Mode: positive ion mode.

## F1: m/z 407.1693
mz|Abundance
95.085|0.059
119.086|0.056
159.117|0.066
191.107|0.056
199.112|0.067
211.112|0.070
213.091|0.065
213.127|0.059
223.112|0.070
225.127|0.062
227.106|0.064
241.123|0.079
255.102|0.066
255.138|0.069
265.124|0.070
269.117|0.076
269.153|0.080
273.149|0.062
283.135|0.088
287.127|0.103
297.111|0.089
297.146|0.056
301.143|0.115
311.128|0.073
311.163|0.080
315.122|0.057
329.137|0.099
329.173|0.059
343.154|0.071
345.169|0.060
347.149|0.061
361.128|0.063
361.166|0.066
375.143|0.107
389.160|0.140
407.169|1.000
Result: The ion is C21H27O8+. Eluted at 270 s.
Annotated peaks: 95.085: C7H11+; 119.086: C9H11+; 159.117: C12H15+; 191.107: C12H15O2+; 199.112: C14H15O+; 211.112: C15H15O+; 213.091: C14H13O2+; 213.127: C15H17O+; 223.112: C16H15O+; 225.127: C16H17O+; 227.106: C15H15O2+; 241.123: C16H17O2+; 255.102: C16H15O3+; 255.138: C17H19O2+; 269.117: C17H17O3+; 269.153: C18H21O2+; 273.149: C17H21O3+; 287.127: C17H19O4+; 297.111: C18H17O4+; 301.143: C18H21O4+; 311.128: C19H19O4+; 311.163: C20H23O3+; 315.122: C18H19O5+; 329.137: C19H21O5+; 343.154: C20H23O5+; 345.169: C20H25O5+; 347.149: C19H23O6+; 361.128: C19H21O7+; 361.166: C20H25O6+; 375.143: C20H23O7+; 389.160: C21H25O7+; 407.169: C21H27O8+ precursor
Candidates for C21H26O8 [M+H]+, with the chance of each: Ailantinol A, COC(=O)C(C)C1CC(=O)OC2CC3C(C)=CC(=O)C(O)C3(C)C3C(=O)OCC213, p=0.06; COC(=O)CC1C(C)C(=O)OC2CC3C(C)=CC(=O)C(O)C3(C)C3C(=O)OCC213, p=0.06; none of these, p=0.88

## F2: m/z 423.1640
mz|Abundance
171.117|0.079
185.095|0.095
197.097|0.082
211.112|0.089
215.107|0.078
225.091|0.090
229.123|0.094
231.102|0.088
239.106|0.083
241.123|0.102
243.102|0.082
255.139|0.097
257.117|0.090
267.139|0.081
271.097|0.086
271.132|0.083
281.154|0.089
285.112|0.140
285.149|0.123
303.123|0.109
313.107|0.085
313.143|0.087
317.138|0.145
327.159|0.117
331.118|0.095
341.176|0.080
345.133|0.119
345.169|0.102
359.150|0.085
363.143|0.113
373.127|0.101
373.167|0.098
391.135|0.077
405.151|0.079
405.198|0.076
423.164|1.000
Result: Ion formula probably C21H27O9+. Eluted at 289 s.
Annotated peaks: 171.117: C13H15+; 185.095: C13H13O+; 197.097: C14H13O+; 211.112: C15H15O+; 215.107: C14H15O2+; 225.091: C15H13O2+; 229.123: C15H17O2+; 231.102: C14H15O3+; 239.106: C16H15O2+; 241.123: C16H17O2+; 243.102: C15H15O3+; 257.117: C16H17O3+; 267.139: C18H19O2+; 271.097: C16H15O4+; 271.132: C17H19O3+; 281.154: C19H21O2+; 285.112: C17H17O4+; 285.149: C18H21O3+; 303.123: C17H19O5+; 313.107: C18H17O5+; 313.143: C19H21O4+; 317.138: C18H21O5+; 327.159: C20H23O4+; 331.118: C18H19O6+; 345.133: C19H21O6+; 345.169: C20H25O5+; 359.150: C20H23O6+; 363.143: C19H23O7+; 373.127: C20H21O7+; 423.164: C21H27O9+ precursor

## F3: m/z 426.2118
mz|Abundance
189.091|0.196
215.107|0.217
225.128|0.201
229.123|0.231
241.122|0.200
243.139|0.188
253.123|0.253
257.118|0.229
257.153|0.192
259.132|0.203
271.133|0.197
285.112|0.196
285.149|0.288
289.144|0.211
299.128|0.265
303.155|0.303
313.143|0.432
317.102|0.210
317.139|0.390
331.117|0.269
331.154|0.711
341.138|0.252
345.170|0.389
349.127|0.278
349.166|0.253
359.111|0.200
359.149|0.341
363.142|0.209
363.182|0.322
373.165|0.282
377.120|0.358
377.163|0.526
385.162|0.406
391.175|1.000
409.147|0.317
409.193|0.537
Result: Ion C21H32NO8+, likely [M+NH4]+ of C21H28O8; structure open. Eluted at 336 s.
Annotated peaks: 189.091: C12H13O2+; 215.107: C14H15O2+; 225.128: C16H17O+; 229.123: C15H17O2+; 243.139: C16H19O2+; 257.153: C17H21O2+; 259.132: C16H19O3+; 285.149: C18H21O3+; 289.144: C17H21O4+; 299.128: C18H19O4+; 313.143: C19H21O4+; 317.139: C18H21O5+; 331.117: C18H19O6+; 331.154: C19H23O5+; 341.138: C20H21O5+; 345.170: C20H25O5+; 349.127: C18H21O7+; 349.166: C19H25O6+; 359.149: C20H23O6+; 363.142: C19H23O7+; 373.165: C21H25O6+; 391.175: C21H27O7+

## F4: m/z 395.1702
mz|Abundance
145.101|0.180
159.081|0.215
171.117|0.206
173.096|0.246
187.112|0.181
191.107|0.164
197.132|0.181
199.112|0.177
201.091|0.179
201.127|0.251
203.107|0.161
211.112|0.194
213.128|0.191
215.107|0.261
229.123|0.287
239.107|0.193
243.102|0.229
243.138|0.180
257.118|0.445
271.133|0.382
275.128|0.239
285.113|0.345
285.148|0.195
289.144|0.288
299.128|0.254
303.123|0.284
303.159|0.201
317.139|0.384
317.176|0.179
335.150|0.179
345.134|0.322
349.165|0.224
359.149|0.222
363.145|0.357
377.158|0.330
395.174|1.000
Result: Not annotated. Eluted at 319 s.

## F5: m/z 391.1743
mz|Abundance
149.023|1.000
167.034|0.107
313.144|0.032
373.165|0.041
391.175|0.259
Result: Precursor ion composition C21H27O7+; no structure assigned. Eluted at 266 s.
Annotated peaks: 149.023: C8H5O3+; 167.034: C8H7O4+; 373.165: C21H25O6+; 391.175: C21H27O7+ precursor

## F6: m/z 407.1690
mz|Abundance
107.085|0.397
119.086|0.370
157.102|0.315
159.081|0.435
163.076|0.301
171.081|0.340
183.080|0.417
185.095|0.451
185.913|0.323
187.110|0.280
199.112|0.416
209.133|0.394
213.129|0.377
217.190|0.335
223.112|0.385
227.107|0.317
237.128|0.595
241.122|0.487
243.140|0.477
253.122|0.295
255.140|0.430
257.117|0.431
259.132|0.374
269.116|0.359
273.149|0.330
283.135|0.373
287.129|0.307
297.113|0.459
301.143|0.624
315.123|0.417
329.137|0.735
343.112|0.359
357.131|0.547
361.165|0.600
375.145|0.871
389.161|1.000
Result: No confident match or formula. Eluted at 242 s.

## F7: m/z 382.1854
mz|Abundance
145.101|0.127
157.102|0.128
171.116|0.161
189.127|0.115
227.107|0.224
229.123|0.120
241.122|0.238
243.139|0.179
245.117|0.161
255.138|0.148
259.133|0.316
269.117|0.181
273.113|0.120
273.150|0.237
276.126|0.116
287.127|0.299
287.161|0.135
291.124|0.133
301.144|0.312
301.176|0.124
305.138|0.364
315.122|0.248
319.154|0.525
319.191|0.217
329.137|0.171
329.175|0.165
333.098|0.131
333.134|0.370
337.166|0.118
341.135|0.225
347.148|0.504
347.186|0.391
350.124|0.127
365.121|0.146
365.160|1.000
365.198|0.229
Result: Ion C19H28NO7+, likely [M+NH4]+ of C19H24O7; structure open. Eluted at 285 s.
Annotated peaks: 145.101: C11H13+; 157.102: C12H13+; 171.116: C13H15+; 189.127: C13H17O+; 229.123: C15H17O2+; 241.122: C16H17O2+; 243.139: C16H19O2+; 245.117: C15H17O3+; 255.138: C17H19O2+; 259.133: C16H19O3+; 269.117: C17H17O3+; 273.113: C16H17O4+; 287.127: C17H19O4+; 291.124: C19H17NO2+•; 301.144: C18H21O4+; 305.138: C17H21O5+; 315.122: C18H19O5+; 319.154: C18H23O5+; 333.134: C18H21O6+; 347.148: C19H23O6+; 365.160: C19H25O7+

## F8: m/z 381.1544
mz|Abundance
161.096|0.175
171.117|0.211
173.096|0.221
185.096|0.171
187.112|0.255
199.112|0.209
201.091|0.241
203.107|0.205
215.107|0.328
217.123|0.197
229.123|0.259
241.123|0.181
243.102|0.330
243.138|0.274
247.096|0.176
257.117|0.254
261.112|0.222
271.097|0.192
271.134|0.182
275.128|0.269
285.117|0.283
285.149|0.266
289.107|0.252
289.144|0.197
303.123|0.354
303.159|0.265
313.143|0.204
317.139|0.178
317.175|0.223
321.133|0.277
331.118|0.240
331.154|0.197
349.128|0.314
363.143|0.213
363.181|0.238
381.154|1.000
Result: Ion C19H25O8+, likely [M+H]+ of C19H24O8; structure open. Eluted at 300 s.
Annotated peaks: 161.096: C11H13O+; 171.117: C13H15+; 173.096: C12H13O+; 185.096: C13H13O+; 187.112: C13H15O+; 199.112: C14H15O+; 201.091: C13H13O2+; 203.107: C13H15O2+; 215.107: C14H15O2+; 217.123: C14H17O2+; 229.123: C15H17O2+; 241.123: C16H17O2+; 243.102: C15H15O3+; 243.138: C16H19O2+; 247.096: C14H15O4+; 257.117: C16H17O3+; 261.112: C15H17O4+; 271.097: C16H15O4+; 271.134: C17H19O3+; 275.128: C16H19O4+; 285.149: C18H21O3+; 289.107: C16H17O5+; 289.144: C17H21O4+; 303.123: C17H19O5+; 303.159: C18H23O4+; 317.139: C18H21O5+; 321.133: C17H21O6+; 331.118: C18H19O6+; 349.128: C18H21O7+; 363.143: C19H23O7+; 381.154: C19H25O8+ precursor

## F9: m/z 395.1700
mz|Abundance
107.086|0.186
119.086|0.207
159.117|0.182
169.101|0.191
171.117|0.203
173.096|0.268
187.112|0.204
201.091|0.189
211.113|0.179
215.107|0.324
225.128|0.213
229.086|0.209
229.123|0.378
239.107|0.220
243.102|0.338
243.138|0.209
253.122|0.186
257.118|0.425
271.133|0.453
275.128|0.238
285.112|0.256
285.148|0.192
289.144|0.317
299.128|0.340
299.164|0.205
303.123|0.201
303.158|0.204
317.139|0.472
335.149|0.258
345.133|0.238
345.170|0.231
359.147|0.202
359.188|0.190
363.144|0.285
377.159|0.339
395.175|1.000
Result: Unknown. Eluted at 337 s.

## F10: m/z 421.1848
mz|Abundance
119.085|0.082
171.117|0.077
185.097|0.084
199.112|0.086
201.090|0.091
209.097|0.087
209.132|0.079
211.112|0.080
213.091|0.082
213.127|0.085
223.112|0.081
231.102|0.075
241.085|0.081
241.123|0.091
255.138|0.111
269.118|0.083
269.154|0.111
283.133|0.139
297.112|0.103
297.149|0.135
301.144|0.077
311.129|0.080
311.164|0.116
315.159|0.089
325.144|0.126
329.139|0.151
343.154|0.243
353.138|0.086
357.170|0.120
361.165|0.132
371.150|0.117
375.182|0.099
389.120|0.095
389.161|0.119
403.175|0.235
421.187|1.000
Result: Ion C22H29O8+, likely [M+H]+ of C22H28O8; structure open. Eluted at 317 s.
Annotated peaks: 119.085: C9H11+; 171.117: C13H15+; 185.097: C13H13O+; 199.112: C14H15O+; 209.097: C15H13O+; 209.132: C16H17+; 211.112: C15H15O+; 213.091: C14H13O2+; 213.127: C15H17O+; 223.112: C16H15O+; 231.102: C14H15O3+; 241.085: C15H13O3+; 241.123: C16H17O2+; 255.138: C17H19O2+; 269.118: C17H17O3+; 269.154: C18H21O2+; 283.133: C18H19O3+; 297.149: C19H21O3+; 301.144: C18H21O4+; 311.129: C19H19O4+; 311.164: C20H23O3+; 315.159: C19H23O4+; 325.144: C20H21O4+; 329.139: C19H21O5+; 343.154: C20H23O5+; 353.138: C21H21O5+; 357.170: C21H25O5+; 361.165: C20H25O6+; 371.150: C21H23O6+; 403.175: C22H27O7+; 421.187: C22H29O8+ precursor

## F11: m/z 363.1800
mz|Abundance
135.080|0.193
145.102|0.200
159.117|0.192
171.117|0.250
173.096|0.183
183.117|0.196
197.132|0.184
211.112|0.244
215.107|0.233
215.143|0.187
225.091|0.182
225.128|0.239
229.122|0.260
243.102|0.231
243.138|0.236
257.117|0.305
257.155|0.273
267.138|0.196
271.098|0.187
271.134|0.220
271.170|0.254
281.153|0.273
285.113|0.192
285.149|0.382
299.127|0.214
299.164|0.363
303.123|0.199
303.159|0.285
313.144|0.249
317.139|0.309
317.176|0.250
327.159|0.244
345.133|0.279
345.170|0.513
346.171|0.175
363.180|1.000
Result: The ion is C20H27O6+. Eluted at 317 s.
Annotated peaks: 135.080: C9H11O+; 145.102: C11H13+; 159.117: C12H15+; 171.117: C13H15+; 173.096: C12H13O+; 183.117: C14H15+; 197.132: C15H17+; 211.112: C15H15O+; 215.107: C14H15O2+; 215.143: C15H19O+; 225.128: C16H17O+; 229.122: C15H17O2+; 243.102: C15H15O3+; 243.138: C16H19O2+; 257.117: C16H17O3+; 257.155: C17H21O2+; 267.138: C18H19O2+; 271.134: C17H19O3+; 271.170: C18H23O2+; 281.153: C19H21O2+; 285.113: C17H17O4+; 285.149: C18H21O3+; 299.127: C18H19O4+; 299.164: C19H23O3+; 303.123: C17H19O5+; 303.159: C18H23O4+; 313.144: C19H21O4+; 317.139: C18H21O5+; 317.176: C19H25O4+; 327.159: C20H23O4+; 345.170: C20H25O5+; 363.180: C20H27O6+ precursor

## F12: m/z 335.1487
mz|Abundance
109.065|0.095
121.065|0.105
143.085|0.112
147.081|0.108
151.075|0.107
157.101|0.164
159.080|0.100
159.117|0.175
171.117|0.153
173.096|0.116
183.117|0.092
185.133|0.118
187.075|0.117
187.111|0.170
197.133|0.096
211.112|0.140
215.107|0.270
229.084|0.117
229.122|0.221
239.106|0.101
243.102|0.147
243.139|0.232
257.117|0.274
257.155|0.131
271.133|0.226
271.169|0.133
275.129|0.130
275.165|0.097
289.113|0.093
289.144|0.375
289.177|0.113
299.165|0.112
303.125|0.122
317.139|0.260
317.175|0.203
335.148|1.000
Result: The ion is C18H23O6+. Eluted at 235 s.
Annotated peaks: 109.065: C7H9O+; 121.065: C8H9O+; 143.085: C11H11+; 147.081: C10H11O+; 151.075: C9H11O2+; 157.101: C12H13+; 159.080: C11H11O+; 159.117: C12H15+; 171.117: C13H15+; 173.096: C12H13O+; 183.117: C14H15+; 185.133: C14H17+; 187.075: C12H11O2+; 187.111: C13H15O+; 197.133: C15H17+; 211.112: C15H15O+; 215.107: C14H15O2+; 229.122: C15H17O2+; 243.102: C15H15O3+; 243.139: C16H19O2+; 257.117: C16H17O3+; 271.133: C17H19O3+; 275.129: C16H19O4+; 289.144: C17H21O4+; 317.139: C18H21O5+; 335.148: C18H23O6+ precursor

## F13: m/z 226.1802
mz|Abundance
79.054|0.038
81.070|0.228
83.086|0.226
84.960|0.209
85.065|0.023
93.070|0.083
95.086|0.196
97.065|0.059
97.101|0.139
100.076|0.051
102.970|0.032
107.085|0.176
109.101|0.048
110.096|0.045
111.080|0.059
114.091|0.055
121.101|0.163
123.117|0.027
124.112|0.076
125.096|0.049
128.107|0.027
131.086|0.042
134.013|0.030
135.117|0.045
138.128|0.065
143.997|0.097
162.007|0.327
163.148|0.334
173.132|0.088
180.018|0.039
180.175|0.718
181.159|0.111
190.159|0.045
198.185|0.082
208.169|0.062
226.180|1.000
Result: The ion is C13H24NO2+. Eluted at 337 s.
Annotated peaks: 79.054: C6H7+; 81.070: C6H9+; 83.086: C6H11+; 93.070: C7H9+; 95.086: C7H11+; 97.065: C6H9O+; 97.101: C7H13+; 100.076: C5H10NO+; 107.085: C8H11+; 109.101: C8H13+; 110.096: C7H12N+; 111.080: C7H11O+; 114.091: C6H12NO+; 121.101: C9H13+; 124.112: C8H14N+; 125.096: C8H13O+; 131.086: C10H11+; 135.117: C10H15+; 138.128: C9H16N+; 163.148: C12H19+; 173.132: C13H17+; 180.175: C12H22N+; 181.159: C12H21O+; 190.159: C13H20N+; 198.185: C12H24NO+; 208.169: C13H22NO+; 226.180: C13H24NO2+ precursor
Candidates, with the chance of each: 13-amino-13-oxotridecanoic acid, NC(=O)CCCCCCCCCCCC(=O)O as [M+H-H2O]+ (in silico), p=0.07; 12-cyanododecanoic acid, N#CCCCCCCCCCCCC(=O)O as [M+H]+, p=0.04; none of these, p=0.89

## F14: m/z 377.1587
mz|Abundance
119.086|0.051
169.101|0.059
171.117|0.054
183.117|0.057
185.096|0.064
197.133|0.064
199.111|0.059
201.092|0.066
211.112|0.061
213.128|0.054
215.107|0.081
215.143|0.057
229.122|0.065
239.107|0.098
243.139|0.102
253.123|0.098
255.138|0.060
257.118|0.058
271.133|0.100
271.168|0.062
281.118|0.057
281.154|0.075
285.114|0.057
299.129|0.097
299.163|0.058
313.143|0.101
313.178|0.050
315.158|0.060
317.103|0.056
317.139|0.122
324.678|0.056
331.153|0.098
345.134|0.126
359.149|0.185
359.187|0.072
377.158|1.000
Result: The ion is C20H25O7+. Eluted at 251 s.
Annotated peaks: 119.086: C9H11+; 169.101: C13H13+; 171.117: C13H15+; 183.117: C14H15+; 185.096: C13H13O+; 197.133: C15H17+; 199.111: C14H15O+; 201.092: C13H13O2+; 211.112: C15H15O+; 213.128: C15H17O+; 215.107: C14H15O2+; 215.143: C15H19O+; 229.122: C15H17O2+; 239.107: C16H15O2+; 243.139: C16H19O2+; 253.123: C17H17O2+; 255.138: C17H19O2+; 271.133: C17H19O3+; 271.168: C18H23O2+; 281.118: C18H17O3+; 281.154: C19H21O2+; 299.129: C18H19O4+; 299.163: C19H23O3+; 313.143: C19H21O4+; 315.158: C19H23O4+; 317.103: C17H17O6+; 317.139: C18H21O5+; 331.153: C19H23O5+; 345.134: C19H21O6+; 359.149: C20H23O6+; 377.158: C20H25O7+ precursor

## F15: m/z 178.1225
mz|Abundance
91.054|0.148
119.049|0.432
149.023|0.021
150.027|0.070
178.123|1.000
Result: The ion is C11H16NO+. Eluted at 138 s.
Annotated peaks: 91.054: C7H7+; 119.049: C8H7O+; 178.123: C11H16NO+ precursor
Candidates for C11H16NO [M]+, with the chance of each: trimethyl(phenacyl)azanium, C[N+](C)(C)CC(=O)c1ccccc1, p=0.31; none of these, p=0.69

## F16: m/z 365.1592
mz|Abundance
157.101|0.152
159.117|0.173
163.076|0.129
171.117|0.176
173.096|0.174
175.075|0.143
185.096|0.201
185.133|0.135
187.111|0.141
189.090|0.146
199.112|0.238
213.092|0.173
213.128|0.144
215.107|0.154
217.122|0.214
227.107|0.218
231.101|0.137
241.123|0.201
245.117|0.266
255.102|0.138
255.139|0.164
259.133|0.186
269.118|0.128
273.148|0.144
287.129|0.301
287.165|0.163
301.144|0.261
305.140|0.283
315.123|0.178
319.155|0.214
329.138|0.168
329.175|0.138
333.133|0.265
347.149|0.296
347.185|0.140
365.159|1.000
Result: Ion C19H25O7+, likely [M+H]+ of C19H24O7; structure open. Eluted at 263 s.
Annotated peaks: 157.101: C12H13+; 159.117: C12H15+; 163.076: C10H11O2+; 171.117: C13H15+; 173.096: C12H13O+; 175.075: C11H11O2+; 185.096: C13H13O+; 185.133: C14H17+; 187.111: C13H15O+; 189.090: C12H13O2+; 199.112: C14H15O+; 213.092: C14H13O2+; 213.128: C15H17O+; 215.107: C14H15O2+; 217.122: C14H17O2+; 227.107: C15H15O2+; 231.101: C14H15O3+; 241.123: C16H17O2+; 245.117: C15H17O3+; 255.102: C16H15O3+; 255.139: C17H19O2+; 259.133: C16H19O3+; 269.118: C17H17O3+; 273.148: C17H21O3+; 287.129: C17H19O4+; 287.165: C18H23O3+; 301.144: C18H21O4+; 305.140: C17H21O5+; 315.123: C18H19O5+; 319.155: C18H23O5+; 329.138: C19H21O5+; 333.133: C18H21O6+; 347.149: C19H23O6+; 365.159: C19H25O7+ precursor

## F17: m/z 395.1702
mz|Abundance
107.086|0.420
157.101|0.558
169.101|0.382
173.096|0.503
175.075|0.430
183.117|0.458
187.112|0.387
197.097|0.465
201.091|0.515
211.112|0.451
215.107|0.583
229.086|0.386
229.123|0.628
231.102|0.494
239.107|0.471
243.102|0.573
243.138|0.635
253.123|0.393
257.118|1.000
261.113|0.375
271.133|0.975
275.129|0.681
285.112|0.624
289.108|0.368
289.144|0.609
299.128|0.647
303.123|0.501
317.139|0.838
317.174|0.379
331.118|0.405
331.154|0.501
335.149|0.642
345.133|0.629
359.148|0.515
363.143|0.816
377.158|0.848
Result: Not annotated. Eluted at 301 s.

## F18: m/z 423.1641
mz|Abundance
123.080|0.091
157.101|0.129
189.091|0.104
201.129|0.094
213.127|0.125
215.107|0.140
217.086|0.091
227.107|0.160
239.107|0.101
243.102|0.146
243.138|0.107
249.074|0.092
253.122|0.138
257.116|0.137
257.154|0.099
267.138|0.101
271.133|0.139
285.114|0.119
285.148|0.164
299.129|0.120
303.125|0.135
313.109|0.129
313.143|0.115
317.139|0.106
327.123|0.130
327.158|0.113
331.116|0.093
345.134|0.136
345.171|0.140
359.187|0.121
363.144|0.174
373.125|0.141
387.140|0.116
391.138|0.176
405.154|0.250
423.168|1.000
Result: Unassigned. Eluted at 279 s.

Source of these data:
Source given for the study: environmental samples
Instrument: Q Exactive
Preparation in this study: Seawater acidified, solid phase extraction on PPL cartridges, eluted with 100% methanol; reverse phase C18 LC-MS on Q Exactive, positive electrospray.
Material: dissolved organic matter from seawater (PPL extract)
Extract: solid phase extraction (PPL), methanol
Method: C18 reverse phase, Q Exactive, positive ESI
Data set: Lab ETNP 2017 and 2018
